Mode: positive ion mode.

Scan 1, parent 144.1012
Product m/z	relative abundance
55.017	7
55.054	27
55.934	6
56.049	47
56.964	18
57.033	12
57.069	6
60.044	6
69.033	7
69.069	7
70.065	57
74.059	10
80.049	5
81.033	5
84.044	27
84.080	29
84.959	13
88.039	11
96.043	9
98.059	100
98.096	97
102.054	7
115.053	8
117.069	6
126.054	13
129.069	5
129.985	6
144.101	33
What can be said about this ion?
Ion formula C7H14NO2+; adduct and structure open. (p = 0.99). RT 2.4 min.
Annotated peaks: 55.017: C3H3O+ (loss of C4H11NO); 55.054: C4H7+ (loss of C3H7NO2); 56.049: C3H6N+ (loss of C4H8O2); 57.033: C3H5O+ (loss of C4H9NO); 57.069: C4H9+ (loss of C3H5NO2); 60.044: C2H6NO+ (loss of C5H8O); 69.033: C4H5O+ (loss of C3H9NO); 69.069: C5H9+ (loss of C2H5NO2); 70.065: C4H8N+ (loss of C3H6O2); 74.059: C3H8NO+ (loss of C4H6O); 80.049: C5H6N+ (loss of C2H8O2); 81.033: C5H5O+ (loss of C2H9NO); 84.044: C4H6NO+ (loss of C3H8O); 84.080: C5H10N+ (loss of C2H4O2); 88.039: C3H6NO2+ (loss of C4H8); 96.043: C5H6NO+ (loss of C2H8O); 98.059: C5H8NO+ (loss of C2H6O); 98.096: C6H12N+ (loss of CH2O2); 102.054: C4H8NO2+ (loss of C3H6); 144.101: C7H14NO2+ precursor

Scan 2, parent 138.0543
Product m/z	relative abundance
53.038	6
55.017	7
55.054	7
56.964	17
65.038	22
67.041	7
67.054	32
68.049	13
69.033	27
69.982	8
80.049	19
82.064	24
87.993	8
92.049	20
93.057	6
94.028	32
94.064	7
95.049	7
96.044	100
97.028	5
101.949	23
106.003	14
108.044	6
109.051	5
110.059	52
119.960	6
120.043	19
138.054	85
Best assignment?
Ion formula C7H8NO2+; adduct and structure open. (p = 0.99). RT 2.4 min.
Annotated peaks: 53.038: C4H5+ (loss of C3H3NO2); 55.017: C3H3O+ (loss of C4H5NO); 55.054: C4H7+ (loss of C3HNO2); 65.038: C5H5+ (loss of C2H3NO2); 67.054: C5H7+ (loss of C2HNO2); 68.049: C4H6N+ (loss of C3H2O2); 69.033: C4H5O+ (loss of C3H3NO); 80.049: C5H6N+ (loss of C2H2O2); 82.064: C5H8N+ (loss of C2O2); 92.049: C6H6N+ (loss of CH2O2); 94.028: C5H4NO+ (loss of C2H4O); 94.064: C6H8N+ (loss of CO2); 95.049: C6H7O+ (loss of HNCO); 96.044: C5H6NO+ (loss of C2H2O); 97.028: C5H5O2+ (loss of C2H3N); 108.044: C6H6NO+ (loss of CH2O); 110.059: C6H8NO+ (loss of CO); 120.043: C7H6NO+ (loss of H2O); 138.054: C7H8NO2+ precursor

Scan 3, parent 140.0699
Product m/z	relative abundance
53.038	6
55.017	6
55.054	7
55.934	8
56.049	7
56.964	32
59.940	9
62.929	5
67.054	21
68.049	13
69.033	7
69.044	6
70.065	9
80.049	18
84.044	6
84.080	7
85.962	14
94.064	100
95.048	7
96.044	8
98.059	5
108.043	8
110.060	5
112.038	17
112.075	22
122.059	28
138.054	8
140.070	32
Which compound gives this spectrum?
Ion formula C7H10NO2+; adduct and structure open. (p = 1.00). RT 2.4 min.
Annotated peaks: 53.038: C4H5+ (loss of C3H5NO2); 55.017: C3H3O+ (loss of C4H7NO); 55.054: C4H7+ (loss of C3H3NO2); 56.049: C3H6N+ (loss of C4H4O2); 67.054: C5H7+ (loss of C2H3NO2); 68.049: C4H6N+ (loss of C3H4O2); 69.033: C4H5O+ (loss of C3H5NO); 70.065: C4H8N+ (loss of C3H2O2); 80.049: C5H6N+ (loss of C2H4O2); 84.044: C4H6NO+ (loss of C3H4O); 84.080: C5H10N+ (loss of C2O2); 94.064: C6H8N+ (loss of CH2O2); 95.048: C6H7O+ (loss of CH3NO); 96.044: C5H6NO+ (loss of C2H4O); 98.059: C5H8NO+ (loss of C2H2O); 108.043: C6H6NO+ (loss of CH4O); 110.060: C6H8NO+ (loss of CH2O); 112.038: C5H6NO2+ (loss of C2H4); 112.075: C6H10NO+ (loss of CO); 122.059: C7H8NO+ (loss of H2O); 140.070: C7H10NO2+ precursor
Structure candidates, most likely first: deferiprone, Cc1c(O)c(=O)ccn1C as [M+H]+: 7%; 5-(hydroxymethyl)-1-methylpyrrole-2-carbaldehyde, Cn1c(C=O)ccc1CO as [M+H]+: 6%; 1,4-dimethylpyridin-1-ium-2,3-diol, Cc1cc[n+](C)c(O)c1O as [M+H]+: 3%; none of these: 84%

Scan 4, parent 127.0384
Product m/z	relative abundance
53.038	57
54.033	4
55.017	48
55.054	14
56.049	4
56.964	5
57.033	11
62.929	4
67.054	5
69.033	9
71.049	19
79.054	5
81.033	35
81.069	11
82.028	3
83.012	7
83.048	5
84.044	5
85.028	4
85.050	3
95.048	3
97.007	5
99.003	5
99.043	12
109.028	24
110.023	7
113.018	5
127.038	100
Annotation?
Ion formula C6H7O3+; adduct and structure open. (p = 0.99). RT 2.4 min.
Annotated peaks: 53.038: C4H5+ (loss of C2H2O3); 55.017: C3H3O+ (loss of C3H4O2); 55.054: C4H7+ (loss of C2O3); 57.033: C3H5O+ (loss of C3H2O2); 69.033: C4H5O+ (loss of C2H2O2); 71.049: C4H7O+ (loss of C2O2); 81.033: C5H5O+ (loss of CH2O2); 83.012: C4H3O2+ (loss of C2H4O); 83.048: C5H7O+ (loss of CO2); 85.028: C4H5O2+ (loss of C2H2O); 99.043: C5H7O2+ (loss of CO); 109.028: C6H5O2+ (loss of H2O); 127.038: C6H7O3+ precursor

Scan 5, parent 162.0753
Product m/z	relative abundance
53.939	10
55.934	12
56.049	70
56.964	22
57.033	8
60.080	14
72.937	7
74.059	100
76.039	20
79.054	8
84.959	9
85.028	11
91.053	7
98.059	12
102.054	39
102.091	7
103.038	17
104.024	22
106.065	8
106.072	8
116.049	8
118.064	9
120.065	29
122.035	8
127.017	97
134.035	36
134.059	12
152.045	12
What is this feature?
C6H12NO4+; most likely C6H11NO4 as [M+H]+. No structure assigned. Class: Carboxylic acids and derivatives. (p = 0.97). RT 2.4 min.
Annotated peaks: 56.049: C3H6N+; 57.033: C3H5O+; 60.080: C3H10N+; 74.059: C3H8NO+ (loss of C3H4O3); 76.039: C2H6NO2+ (loss of C4H6O2); 85.028: C4H5O2+ (loss of C2H7NO2); 98.059: C5H8NO+ (loss of CH2O2 + H2O); 102.054: C4H8NO2+ (loss of C2H4O2); 103.038: C4H7O3+ (loss of C2H5NO); 120.065: C4H10NO3+ (loss of C2H2O)
Structure candidates for C6H11NO4 [M+H]+, most likely first: N-acetyl-threonine, CC(=O)NC(C(=O)O)C(C)O: 10%; none of these: 90%

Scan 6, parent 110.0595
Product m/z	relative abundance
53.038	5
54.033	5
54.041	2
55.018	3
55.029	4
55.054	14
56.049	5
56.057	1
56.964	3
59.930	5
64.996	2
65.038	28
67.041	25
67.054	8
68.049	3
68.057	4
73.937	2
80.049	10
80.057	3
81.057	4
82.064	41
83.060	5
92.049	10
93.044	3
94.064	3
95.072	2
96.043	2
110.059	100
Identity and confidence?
Ion formula C6H8NO+; adduct and structure open. (p = 1.00). RT 2.4 min.
Annotated peaks: 53.038: C4H5+ (loss of C2H3NO); 54.033: C3H4N+ (loss of C3H4O); 55.018: C3H3O+ (loss of C3H5N); 55.054: C4H7+ (loss of C2HNO); 56.049: C3H6N+ (loss of C3H2O); 65.038: C5H5+ (loss of CH3NO); 67.054: C5H7+ (loss of HNCO); 68.049: C4H6N+ (loss of C2H2O); 80.049: C5H6N+ (loss of CH2O); 82.064: C5H8N+ (loss of CO); 92.049: C6H6N+ (loss of H2O); 96.043: C5H6NO+ (loss of CH2); 110.059: C6H8NO+ precursor

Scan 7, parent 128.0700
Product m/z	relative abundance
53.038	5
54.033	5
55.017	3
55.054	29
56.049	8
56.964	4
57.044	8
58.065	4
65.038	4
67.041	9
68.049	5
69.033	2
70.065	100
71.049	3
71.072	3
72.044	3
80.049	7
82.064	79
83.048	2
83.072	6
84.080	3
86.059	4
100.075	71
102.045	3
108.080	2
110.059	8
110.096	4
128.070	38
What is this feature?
Ion formula C6H10NO2+; adduct and structure open. (p = 0.99). RT 2.4 min.
Annotated peaks: 53.038: C4H5+ (loss of C2H5NO2); 54.033: C3H4N+ (loss of C3H6O2); 55.054: C4H7+ (loss of C2H3NO2); 56.049: C3H6N+ (loss of C3H4O2); 68.049: C4H6N+ (loss of C2H4O2); 70.065: C4H8N+ (loss of C2H2O2); 80.049: C5H6N+ (loss of CH4O2); 82.064: C5H8N+ (loss of CH2O2); 100.075: C5H10NO+ (loss of CO); 110.059: C6H8NO+ (loss of H2O); 128.070: C6H10NO2+ precursor

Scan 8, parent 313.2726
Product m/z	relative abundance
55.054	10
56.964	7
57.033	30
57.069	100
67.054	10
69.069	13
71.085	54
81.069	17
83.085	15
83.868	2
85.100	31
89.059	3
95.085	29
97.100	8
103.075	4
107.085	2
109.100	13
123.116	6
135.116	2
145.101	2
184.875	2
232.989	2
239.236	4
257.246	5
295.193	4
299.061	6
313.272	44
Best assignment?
[M+H-H2O]+ of MG 16:0, C19H38O4. (p = 0.92). RT 2.5 min.
Annotated peaks: 55.054: C4H7+; 57.033: C3H5O+; 57.069: C4H9+; 67.054: C5H7+; 69.069: C5H9+; 71.085: C5H11+; 81.069: C6H9+; 83.085: C6H11+; 85.100: C6H13+; 95.085: C7H11+; 97.100: C7H13+; 109.100: C8H13+; 123.116: C9H15+; 257.246: C16H33O2+ (loss of C3H4O); 313.272: C19H37O3+ precursor

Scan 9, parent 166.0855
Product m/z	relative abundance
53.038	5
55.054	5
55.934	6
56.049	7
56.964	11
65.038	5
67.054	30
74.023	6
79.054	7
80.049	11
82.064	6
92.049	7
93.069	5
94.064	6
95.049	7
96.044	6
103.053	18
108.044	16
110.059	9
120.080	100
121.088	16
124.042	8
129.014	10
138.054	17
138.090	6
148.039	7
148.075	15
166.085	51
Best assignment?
C9H12NO2+; most likely C9H11NO2 as [M+H]+. No structure assigned. (p = 0.85). RT 2.5 min.
Annotated peaks: 53.038: C4H5+; 55.054: C4H7+; 56.049: C3H6N+; 65.038: C5H5+; 67.054: C5H7+ (loss of C4H5NO2); 74.023: C2H4NO2+ (loss of C7H8); 79.054: C6H7+ (loss of C3H5NO2); 80.049: C5H6N+ (loss of C4H6O2); 82.064: C5H8N+ (loss of C4H4O2); 92.049: C6H6N+ (loss of C3H6O2); 93.069: C7H9+ (loss of C2H3NO2); 94.064: C6H8N+ (loss of C3H4O2); 95.049: C6H7O+ (loss of C3H5NO); 96.044: C5H6NO+ (loss of C4H6O); 103.053: C8H7+ (loss of CH5NO2); 108.044: C6H6NO+ (loss of C3H6O); 110.059: C6H8NO+ (loss of C3H4O); 120.080: C8H10N+ (loss of CH2O2); 121.088: C8H11N+•; 138.054: C7H8NO2+ (loss of C2H4); 138.090: C8H12NO+ (loss of CO); 148.075: C9H10NO+ (loss of H2O); 166.085: C9H12NO2+ precursor
Structure candidates, most likely first: Phenylalanine, NC(Cc1ccccc1)C(=O)O as [M+H]+: 24%; 2-amino-3-(6-hydroxycyclohexa-2,4-dien-1-yl)propanoic acid, NC(CC1C=CC=CC1O)C(=O)O as [M+H-H2O]+: 6%; 2,3,3a,4-tetrahydro-1H-indole-2-carboxylic acid, O=C(O)C1CC2CC=CC=C2N1 as [M+H]+: 4%; none of these: 66%

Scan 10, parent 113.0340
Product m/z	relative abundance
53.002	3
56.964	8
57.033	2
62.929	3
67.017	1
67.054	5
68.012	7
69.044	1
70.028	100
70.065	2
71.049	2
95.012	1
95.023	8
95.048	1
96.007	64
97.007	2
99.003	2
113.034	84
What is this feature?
C4H5N2O2+; most likely C4H4N2O2 as [M+H]+. No structure assigned. Class: Diazines. (p = 0.98). RT 2.5 min.
Annotated peaks: 68.012: C3H2NO+ (loss of CH3NO); 70.028: C3H4NO+ (loss of HNCO); 95.023: C4H3N2O+ (loss of H2O); 96.007: C4H2NO2+ (loss of NH3); 113.034: C4H5N2O2+ precursor
Structure candidates for C4H4N2O2 [M+H]+, most likely first: Uracil, O=c1cc[nH]c(=O)[nH]1: 41%; none of these: 59%

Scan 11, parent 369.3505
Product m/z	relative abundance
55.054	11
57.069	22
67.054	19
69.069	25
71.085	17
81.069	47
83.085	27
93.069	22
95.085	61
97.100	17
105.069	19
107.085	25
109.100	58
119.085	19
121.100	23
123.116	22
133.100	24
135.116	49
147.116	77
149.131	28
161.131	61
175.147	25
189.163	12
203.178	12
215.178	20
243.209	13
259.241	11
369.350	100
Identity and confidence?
Ion formula C27H45+; adduct and structure open. Class: Steroids and steroid derivatives. (p = 1.00). RT 2.5 min.
Annotated peaks: 55.054: C4H7+; 57.069: C4H9+; 67.054: C5H7+; 69.069: C5H9+; 71.085: C5H11+; 81.069: C6H9+; 83.085: C6H11+; 93.069: C7H9+; 95.085: C7H11+; 97.100: C7H13+; 105.069: C8H9+; 107.085: C8H11+; 109.100: C8H13+; 119.085: C9H11+; 121.100: C9H13+; 123.116: C9H15+; 133.100: C10H13+; 135.116: C10H15+; 147.116: C11H15+; 149.131: C11H17+; 161.131: C12H17+; 175.147: C13H19+; 189.163: C14H21+; 203.178: C15H23+; 215.178: C16H23+; 243.209: C18H27+; 259.241: C19H31+; 369.350: C27H45+ precursor

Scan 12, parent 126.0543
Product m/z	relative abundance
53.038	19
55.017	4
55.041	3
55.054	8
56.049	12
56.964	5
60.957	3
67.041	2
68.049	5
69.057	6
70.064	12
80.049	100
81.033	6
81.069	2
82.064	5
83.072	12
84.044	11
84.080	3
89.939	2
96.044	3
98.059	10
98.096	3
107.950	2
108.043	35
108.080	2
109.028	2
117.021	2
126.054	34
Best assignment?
Ion formula C6H8NO2+; adduct and structure open. (p = 1.00). RT 2.5 min.
Annotated peaks: 53.038: C4H5+ (loss of C2H3NO2); 55.054: C4H7+ (loss of C2HNO2); 56.049: C3H6N+ (loss of C3H2O2); 68.049: C4H6N+ (loss of C2H2O2); 70.064: C4H8N+ (loss of C2O2); 80.049: C5H6N+ (loss of CH2O2); 81.033: C5H5O+ (loss of CH3NO); 82.064: C5H8N+ (loss of CO2); 84.044: C4H6NO+ (loss of C2H2O); 98.059: C5H8NO+ (loss of CO); 108.043: C6H6NO+ (loss of H2O); 126.054: C6H8NO2+ precursor

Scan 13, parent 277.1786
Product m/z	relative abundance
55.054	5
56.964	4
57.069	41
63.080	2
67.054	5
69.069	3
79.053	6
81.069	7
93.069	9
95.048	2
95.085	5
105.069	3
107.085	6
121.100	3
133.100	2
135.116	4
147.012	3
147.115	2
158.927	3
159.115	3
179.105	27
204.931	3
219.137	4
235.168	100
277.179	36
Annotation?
Ion formula C17H25O3+; adduct and structure open. (p = 1.00). RT 2.6 min.
Annotated peaks: 55.054: C4H7+; 57.069: C4H9+; 67.054: C5H7+; 79.053: C6H7+; 81.069: C6H9+; 93.069: C7H9+; 95.085: C7H11+; 107.085: C8H11+; 135.116: C10H15+; 179.105: C11H15O2+ (loss of C6H10O); 235.168: C15H23O2+ (loss of C2H2O); 277.179: C17H25O3+ precursor

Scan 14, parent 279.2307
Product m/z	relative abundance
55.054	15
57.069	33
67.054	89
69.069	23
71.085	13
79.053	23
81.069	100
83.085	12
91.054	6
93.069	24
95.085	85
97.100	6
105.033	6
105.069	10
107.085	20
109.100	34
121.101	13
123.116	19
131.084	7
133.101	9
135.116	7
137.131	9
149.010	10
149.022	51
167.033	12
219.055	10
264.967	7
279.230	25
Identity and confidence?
Ion formula C18H31O2+; adduct and structure open. Class: Fatty Acyls. (p = 1.00). RT 2.6 min.
Annotated peaks: 55.054: C4H7+; 57.069: C4H9+; 67.054: C5H7+; 69.069: C5H9+; 71.085: C5H11+; 79.053: C6H7+; 81.069: C6H9+; 83.085: C6H11+; 91.054: C7H7+; 93.069: C7H9+; 95.085: C7H11+; 97.100: C7H13+; 105.033: C7H5O+; 105.069: C8H9+; 107.085: C8H11+; 109.100: C8H13+; 121.101: C9H13+; 123.116: C9H15+; 131.084: C10H11+; 133.101: C10H13+; 135.116: C10H15+; 137.131: C10H17+; 279.230: C18H31O2+ precursor

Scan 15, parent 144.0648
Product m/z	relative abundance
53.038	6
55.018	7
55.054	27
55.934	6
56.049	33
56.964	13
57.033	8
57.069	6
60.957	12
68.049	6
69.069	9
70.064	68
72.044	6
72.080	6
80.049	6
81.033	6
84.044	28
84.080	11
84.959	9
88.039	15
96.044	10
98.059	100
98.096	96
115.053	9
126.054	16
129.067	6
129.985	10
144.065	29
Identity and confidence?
Ion formula C6H10NO3+; adduct and structure open. (p = 0.95). RT 2.6 min.
Annotated peaks: 53.038: C4H5+ (loss of C2H5NO3); 55.018: C3H3O+ (loss of C3H7NO2); 55.054: C4H7+ (loss of C2H3NO3); 56.049: C3H6N+ (loss of C3H4O3); 57.033: C3H5O+ (loss of C3H5NO2); 57.069: C4H9+ (loss of C2HNO3); 68.049: C4H6N+ (loss of C2H4O3); 69.069: C5H9+ (loss of CHNO3); 70.064: C4H8N+ (loss of C2H2O3); 72.044: C3H6NO+ (loss of C3H4O2); 72.080: C4H10N+ (loss of C2O3); 80.049: C5H6N+ (loss of CH2O2 + H2O); 81.033: C5H5O+ (loss of CH5NO2); 84.044: C4H6NO+ (loss of C2H4O2); 88.039: C3H6NO2+ (loss of C3H4O); 96.044: C5H6NO+ (loss of CH4O2); 98.059: C5H8NO+ (loss of CH2O2); 126.054: C6H8NO2+ (loss of H2O); 144.065: C6H10NO3+ precursor

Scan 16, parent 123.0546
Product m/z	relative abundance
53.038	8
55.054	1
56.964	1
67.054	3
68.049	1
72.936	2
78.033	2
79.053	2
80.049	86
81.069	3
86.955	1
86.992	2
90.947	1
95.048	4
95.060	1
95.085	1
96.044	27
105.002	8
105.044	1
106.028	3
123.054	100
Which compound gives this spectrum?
[M+H]+ of Nicotinamide (C6H6N2O); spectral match. NC(=O)c1cccnc1 Alternative with the same formula: Isonicotinamide (NC(=O)c1ccncc1). Class: Pyridines and derivatives. RT 2.6 min.
Annotated peaks: 53.038: C4H5+ (loss of C2H2N2O); 68.049: C4H6N+ (loss of C2HNO); 78.033: C5H4N+ (loss of CH3NO); 80.049: C5H6N+ (loss of HNCO); 96.044: C5H6NO+ (loss of HCN); 105.044: C6H5N2+ (loss of H2O); 106.028: C6H4NO+ (loss of NH3); 123.054: C6H7N2O+ precursor

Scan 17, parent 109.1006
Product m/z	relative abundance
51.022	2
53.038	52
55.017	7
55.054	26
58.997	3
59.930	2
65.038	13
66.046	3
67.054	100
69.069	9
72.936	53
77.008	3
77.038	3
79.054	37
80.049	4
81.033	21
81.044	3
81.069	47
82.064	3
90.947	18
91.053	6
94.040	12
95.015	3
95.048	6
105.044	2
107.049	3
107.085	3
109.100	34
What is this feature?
Ion formula C8H13+; adduct and structure open. (p = 0.99). RT 2.6 min.
Annotated peaks: 53.038: C4H5+ (loss of C4H8); 55.054: C4H7+ (loss of C4H6); 65.038: C5H5+ (loss of C3H8); 67.054: C5H7+ (loss of C3H6); 69.069: C5H9+ (loss of C3H4); 79.054: C6H7+ (loss of C2H6); 81.069: C6H9+ (loss of C2H4); 109.100: C8H13+ precursor

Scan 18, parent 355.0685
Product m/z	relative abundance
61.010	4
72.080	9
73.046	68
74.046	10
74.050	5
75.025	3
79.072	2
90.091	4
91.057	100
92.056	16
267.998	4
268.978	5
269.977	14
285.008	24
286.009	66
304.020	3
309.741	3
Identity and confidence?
Unassigned. RT 2.6 min.

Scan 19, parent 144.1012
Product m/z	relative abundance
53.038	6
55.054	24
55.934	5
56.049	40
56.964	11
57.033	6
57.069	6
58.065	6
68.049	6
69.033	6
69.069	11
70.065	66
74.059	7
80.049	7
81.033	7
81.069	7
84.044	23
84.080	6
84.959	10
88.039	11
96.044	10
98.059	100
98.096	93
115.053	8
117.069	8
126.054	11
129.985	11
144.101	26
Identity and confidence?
Ion formula C7H14NO2+; adduct and structure open. (p = 0.99). RT 2.6 min.
Annotated peaks: 53.038: C4H5+ (loss of C3H9NO2); 55.054: C4H7+ (loss of C3H7NO2); 56.049: C3H6N+ (loss of C4H8O2); 57.033: C3H5O+ (loss of C4H9NO); 57.069: C4H9+ (loss of C3H5NO2); 58.065: C3H8N+ (loss of C4H6O2); 68.049: C4H6N+ (loss of C3H8O2); 69.033: C4H5O+ (loss of C3H9NO); 69.069: C5H9+ (loss of C2H5NO2); 70.065: C4H8N+ (loss of C3H6O2); 74.059: C3H8NO+ (loss of C4H6O); 80.049: C5H6N+ (loss of C2H8O2); 81.033: C5H5O+ (loss of C2H9NO); 81.069: C6H9+ (loss of CH5NO2); 84.044: C4H6NO+ (loss of C3H8O); 84.080: C5H10N+ (loss of C2H4O2); 88.039: C3H6NO2+ (loss of C4H8); 96.044: C5H6NO+ (loss of C2H8O); 98.059: C5H8NO+ (loss of C2H6O); 98.096: C6H12N+ (loss of CH2O2); 144.101: C7H14NO2+ precursor

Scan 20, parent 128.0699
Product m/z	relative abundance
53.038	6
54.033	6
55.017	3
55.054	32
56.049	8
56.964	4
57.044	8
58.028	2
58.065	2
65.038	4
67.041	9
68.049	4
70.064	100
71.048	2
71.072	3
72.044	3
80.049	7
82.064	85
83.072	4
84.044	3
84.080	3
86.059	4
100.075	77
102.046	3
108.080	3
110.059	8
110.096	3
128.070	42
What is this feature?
Ion formula C6H10NO2+; adduct and structure open. (p = 0.99). RT 2.6 min.
Annotated peaks: 53.038: C4H5+ (loss of C2H5NO2); 54.033: C3H4N+ (loss of C3H6O2); 55.054: C4H7+ (loss of C2H3NO2); 56.049: C3H6N+ (loss of C3H4O2); 68.049: C4H6N+ (loss of C2H4O2); 70.064: C4H8N+ (loss of C2H2O2); 80.049: C5H6N+ (loss of CH4O2); 82.064: C5H8N+ (loss of CH2O2); 86.059: C4H8NO+ (loss of C2H2O); 100.075: C5H10NO+ (loss of CO); 110.059: C6H8NO+ (loss of H2O); 128.070: C6H10NO2+ precursor

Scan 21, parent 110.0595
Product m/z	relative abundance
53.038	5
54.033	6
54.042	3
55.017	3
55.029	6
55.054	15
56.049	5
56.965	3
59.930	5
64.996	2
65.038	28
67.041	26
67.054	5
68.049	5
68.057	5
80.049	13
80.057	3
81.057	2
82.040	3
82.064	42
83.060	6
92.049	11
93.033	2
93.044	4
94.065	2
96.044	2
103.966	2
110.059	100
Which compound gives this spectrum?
Ion formula C6H8NO+; adduct and structure open. May be an in-source fragment. (p = 1.00). RT 2.6 min.
Annotated peaks: 53.038: C4H5+ (loss of C2H3NO); 54.033: C3H4N+ (loss of C3H4O); 55.017: C3H3O+ (loss of C3H5N); 55.054: C4H7+ (loss of C2HNO); 56.049: C3H6N+ (loss of C3H2O); 65.038: C5H5+ (loss of CH3NO); 67.054: C5H7+ (loss of HNCO); 68.049: C4H6N+ (loss of C2H2O); 80.049: C5H6N+ (loss of CH2O); 82.064: C5H8N+ (loss of CO); 92.049: C6H6N+ (loss of H2O); 110.059: C6H8NO+ precursor

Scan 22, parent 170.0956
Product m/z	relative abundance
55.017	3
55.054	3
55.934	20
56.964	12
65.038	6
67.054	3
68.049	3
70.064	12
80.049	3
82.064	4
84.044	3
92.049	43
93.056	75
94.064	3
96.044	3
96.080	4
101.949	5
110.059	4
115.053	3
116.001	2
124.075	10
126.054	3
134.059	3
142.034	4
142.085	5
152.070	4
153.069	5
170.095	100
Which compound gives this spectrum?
Ion formula C12H12N+; adduct and structure open. Class: Benzene and substituted derivatives. (p = 1.00). RT 2.6 min.
Annotated peaks: 55.054: C4H7+; 65.038: C5H5+; 67.054: C5H7+; 70.064: C4H8N+; 82.064: C5H8N+ (loss of C7H4); 92.049: C6H6N+ (loss of C6H6); 93.056: C6H7N+•; 153.069: C12H9+ (loss of NH3); 170.095: C12H12N+ precursor

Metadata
Organism: Homo sapiens
Instrument: Orbitrap Fusion Lumos
Material: plasma (NIST RM 8231 suite)
Extract: cold ethanol protein precipitation
Group: suite 1 material B
Method: C18 HSS T3, positive mode
Title: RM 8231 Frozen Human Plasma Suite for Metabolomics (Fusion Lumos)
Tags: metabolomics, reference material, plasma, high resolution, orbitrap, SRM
